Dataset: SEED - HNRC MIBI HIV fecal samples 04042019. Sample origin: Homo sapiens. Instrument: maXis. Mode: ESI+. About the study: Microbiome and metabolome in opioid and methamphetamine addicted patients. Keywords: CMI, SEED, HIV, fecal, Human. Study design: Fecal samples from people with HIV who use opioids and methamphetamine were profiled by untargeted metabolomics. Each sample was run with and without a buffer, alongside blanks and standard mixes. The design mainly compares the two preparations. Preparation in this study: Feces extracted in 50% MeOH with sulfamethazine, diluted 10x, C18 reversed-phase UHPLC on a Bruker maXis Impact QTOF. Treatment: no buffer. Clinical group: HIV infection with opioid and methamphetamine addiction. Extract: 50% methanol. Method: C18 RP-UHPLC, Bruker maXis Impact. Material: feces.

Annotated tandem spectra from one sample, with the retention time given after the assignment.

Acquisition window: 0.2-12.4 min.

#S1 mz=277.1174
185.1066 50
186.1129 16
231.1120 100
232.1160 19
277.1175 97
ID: Likely formula C14H16N2O4 ([M+H]+, ion C14H17N2O4+). Estimated probability 0.83. Eluted at 2.84 min.
Assigned peaks: 277.1175 precursor; 231.1120 C13H15N2O2+ (loss of CH2O2); 185.1066 C12H13N2+ (loss of C2H4O4)

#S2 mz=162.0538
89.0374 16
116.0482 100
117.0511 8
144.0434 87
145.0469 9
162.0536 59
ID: Likely formula C9H7NO2 ([M+H]+, ion C9H8NO2+). Estimated probability 0.98. Eluted at 2.46 min.
Candidates for C9H7NO2 [M+H]+, with the chance of each: 0.18 2,4-Quinolinediol, Oc1cc(O)c2ccccc2n1; 0.06 2,8-Quinolinediol, O=c1ccc2cccc(O)c2[nH]1; 0.04 quinoline-2,6-diol, Oc1ccc2nc(O)ccc2c1; 0.04 7-hydroxy-1H-quinolin-2-one, O=c1ccc2ccc(O)cc2[nH]1; 0.68 other
Assigned peaks: 162.0536 precursor; 144.0434 C9H6NO+ (loss of H2O); 116.0482 C8H6N+ (loss of CH2O2); 89.0374 C7H5+ (loss of C2H3NO2)

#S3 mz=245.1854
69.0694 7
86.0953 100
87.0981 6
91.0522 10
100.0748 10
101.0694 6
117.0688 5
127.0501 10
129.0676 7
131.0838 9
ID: Likely formula C12H24N2O3 ([M+H]+, ion C12H25N2O3+). Likely class: Carboxylic acids and derivatives. Estimated probability 0.99. Eluted at 3.27 min.
Candidates for C12H24N2O3 [M+H]+, with the chance of each: 0.36 Leucylleucine, CC(C)CC(N)C(=O)NC(CC(C)C)C(=O)O; 0.04 H-Ile-Leu-OH, CCC(C)C(N)C(=O)NC(CC(C)C)C(=O)O; 0.04 Isoleucylisoleucine, CCC(C)C(N)C(=O)NC(C(=O)O)C(C)CC; 0.04 H-Leu-Ile-OH, CCC(C)C(NC(=O)C(N)CC(C)C)C(=O)O; 0.52 other
Assigned peaks: 131.0838 C10H11+; 129.0676 C10H9+; 127.0501 C5H7N2O2+; 117.0688 C9H9+; 101.0694 C4H9N2O+; 100.0748 C5H10NO+; 91.0522 C7H7+; 86.0953 C5H12N+; 69.0694 C5H9+

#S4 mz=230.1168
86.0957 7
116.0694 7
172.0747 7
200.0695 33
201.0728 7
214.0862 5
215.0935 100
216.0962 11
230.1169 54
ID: Likely formula C14H15NO2 ([M+H]+, ion C14H16NO2+). Estimated probability 0.96. Eluted at 0.71 min.
Assigned peaks: 230.1169 precursor; 214.0862 C13H12NO2+ (loss of CH4); 200.0695 C12H10NO2+ (loss of C2H6); 172.0747 C11H10NO+ (loss of C3H6O); 116.0694 C5H10NO2+

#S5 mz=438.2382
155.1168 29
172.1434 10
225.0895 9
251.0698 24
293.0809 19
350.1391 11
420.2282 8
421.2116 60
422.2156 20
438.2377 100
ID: Lunarine, C25H31N3O4, [M+H]+, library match (level 2). SMILES C1(=O)C=CC23CCC(=O)CC2Oc2ccc(cc23)C=CC(=O)NCCCNCCCCN1. Eluted at 3.01 min.
Assigned peaks: 438.2377 precursor; 421.2116 C25H29N2O4+ (loss of NH3); 420.2282 C25H30N3O3+ (loss of H2O); 350.1391 C21H20NO4+ (loss of C4H12N2); 293.0809 C18H13O4+; 251.0698 C16H11O3+; 225.0895 C15H13O2+; 172.1434 C8H18N3O+; 155.1168 C8H15N2O+

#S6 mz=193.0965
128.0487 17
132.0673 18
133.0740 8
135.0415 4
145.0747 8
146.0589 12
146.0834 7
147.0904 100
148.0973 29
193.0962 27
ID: Likely formula C10H12N2O2 ([M+H]+, ion C10H13N2O2+). Estimated probability 0.95. Eluted at 2.43 min.
Assigned peaks: 193.0962 precursor; 147.0904 C9H11N2+ (loss of CH2O2); 146.0589 C9H8NO+ (loss of CH5NO); 145.0747 C9H9N2+ (loss of CH4O2); 135.0415 C8H7O2+ (loss of C2H6N2); 133.0740 C8H9N2+ (loss of C2H4O2); 128.0487 C9H6N+ (loss of CH7NO2)

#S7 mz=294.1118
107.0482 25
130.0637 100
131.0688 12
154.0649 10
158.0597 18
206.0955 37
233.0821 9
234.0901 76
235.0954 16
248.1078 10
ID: Likely formula C18H15NO3 ([M+H]+, ion C18H16NO3+). Estimated probability 0.88. Eluted at 2.91 min.
Assigned peaks: 234.0901 C16H12NO+ (loss of C2H4O2); 206.0955 C15H12N+ (loss of C3H4O3); 158.0597 C10H8NO+; 154.0649 C11H8N+; 130.0637 C9H8N+; 107.0482 C7H7O+

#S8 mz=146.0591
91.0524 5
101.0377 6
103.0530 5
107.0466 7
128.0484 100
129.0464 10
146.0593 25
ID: The ion is C9H8NO+. Estimated probability 1.00. Eluted at 2.82 min.
Assigned peaks: 146.0593 precursor; 128.0484 C9H6N+ (loss of H2O); 103.0530 C8H7+ (loss of HNCO); 101.0377 C8H5+ (loss of CH3NO); 91.0524 C7H7+ (loss of C2HNO)

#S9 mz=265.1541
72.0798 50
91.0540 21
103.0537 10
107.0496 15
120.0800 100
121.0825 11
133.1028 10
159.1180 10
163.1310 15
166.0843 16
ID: Likely formula C14H20N2O3 ([M+H]+, ion C14H21N2O3+). Estimated probability 0.98. Eluted at 3.04 min.
Candidates for C14H20N2O3 [M+H]+, with the chance of each: 0.30 Valylphenylalanine, CC(C)C(N)C(=O)NC(Cc1ccccc1)C(=O)O; 0.70 other
Assigned peaks: 166.0843 C9H12NO2+ (loss of C5H9NO); 120.0800 C8H10N+; 107.0496 C7H7O+; 103.0537 C8H7+; 91.0540 C7H7+; 72.0798 C4H10N+

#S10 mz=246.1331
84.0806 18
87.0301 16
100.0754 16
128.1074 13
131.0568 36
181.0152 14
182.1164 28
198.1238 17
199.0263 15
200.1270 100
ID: The ion is C11H20NO5+. Likely class: Carboxylic acids and derivatives. Estimated probability 0.99. Eluted at 0.38 min.
Assigned peaks: 200.1270 C10H18NO3+ (loss of CH2O2); 182.1164 C10H16NO2+ (loss of CH2O2 + H2O); 128.1074 C7H14NO+; 100.0754 C5H10NO+; 84.0806 C5H10N+

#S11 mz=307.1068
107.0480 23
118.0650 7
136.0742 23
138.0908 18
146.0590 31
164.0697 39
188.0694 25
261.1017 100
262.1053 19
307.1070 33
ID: Likely formula C18H14N2O3 ([M+H]+, ion C18H15N2O3+). Estimated probability 0.83. Eluted at 3.37 min.
Assigned peaks: 307.1070 precursor; 261.1017 C17H13N2O+ (loss of CH2O2); 188.0694 C11H10NO2+; 164.0697 C9H10NO2+; 146.0590 C9H8NO+; 136.0742 C8H10NO+; 118.0650 C8H8N+; 107.0480 C7H7O+

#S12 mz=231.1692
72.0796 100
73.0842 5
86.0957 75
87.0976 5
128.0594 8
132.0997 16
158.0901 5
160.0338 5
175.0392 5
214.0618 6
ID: Likely formula C11H22N2O3 ([M+H]+, ion C11H23N2O3+). Estimated probability 0.96. Eluted at 2.86 min.
Candidates for C11H22N2O3 [M+H]+, with the chance of each: 0.08 Valylleucine, CC(C)CC(NC(=O)C(N)C(C)C)C(=O)O; 0.05 ValylIsoleucine, CCC(C)C(NC(=O)C(N)C(C)C)C(=O)O; 0.87 other
Assigned peaks: 132.0997 C6H14NO2+ (loss of C5H9NO); 86.0957 C5H12N+; 72.0796 C4H10N+

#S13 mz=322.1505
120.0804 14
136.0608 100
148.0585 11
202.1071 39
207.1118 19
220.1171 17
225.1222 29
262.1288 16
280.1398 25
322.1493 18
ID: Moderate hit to famciclovir, CC(=O)OCC(CCn1cnc2cnc(N)nc21)COC(C)=O; C14H19N5O4 as [M+H]+. The formula is firmer than the structure. Eluted at 2.68 min.
Assigned peaks: 322.1493 precursor; 280.1398 C12H18N5O3+ (loss of C2H2O); 262.1288 C12H16N5O2+ (loss of C2H4O2); 220.1171 C10H14N5O+; 148.0585 C5H10NO4+

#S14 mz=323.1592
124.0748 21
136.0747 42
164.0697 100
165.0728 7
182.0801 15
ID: The ion is C16H23N2O5+. Estimated probability 0.98. Eluted at 3.11 min.
Assigned peaks: 182.0801 C9H12NO3+; 164.0697 C9H10NO2+; 136.0747 C8H10NO+; 124.0748 C7H10NO+

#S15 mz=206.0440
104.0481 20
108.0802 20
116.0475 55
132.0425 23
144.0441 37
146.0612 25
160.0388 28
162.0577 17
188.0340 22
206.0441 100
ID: The ion is C10H8NO4+. Estimated probability 0.99. Eluted at 0.65 min.
Assigned peaks: 206.0441 precursor; 188.0340 C10H6NO3+ (loss of H2O); 160.0388 C9H6NO2+ (loss of CH2O2); 144.0441 C9H6NO+ (loss of CH2O3); 132.0425 C8H6NO+ (loss of C2H2O3); 116.0475 C8H6N+ (loss of C2H2O4); 104.0481 C7H6N+
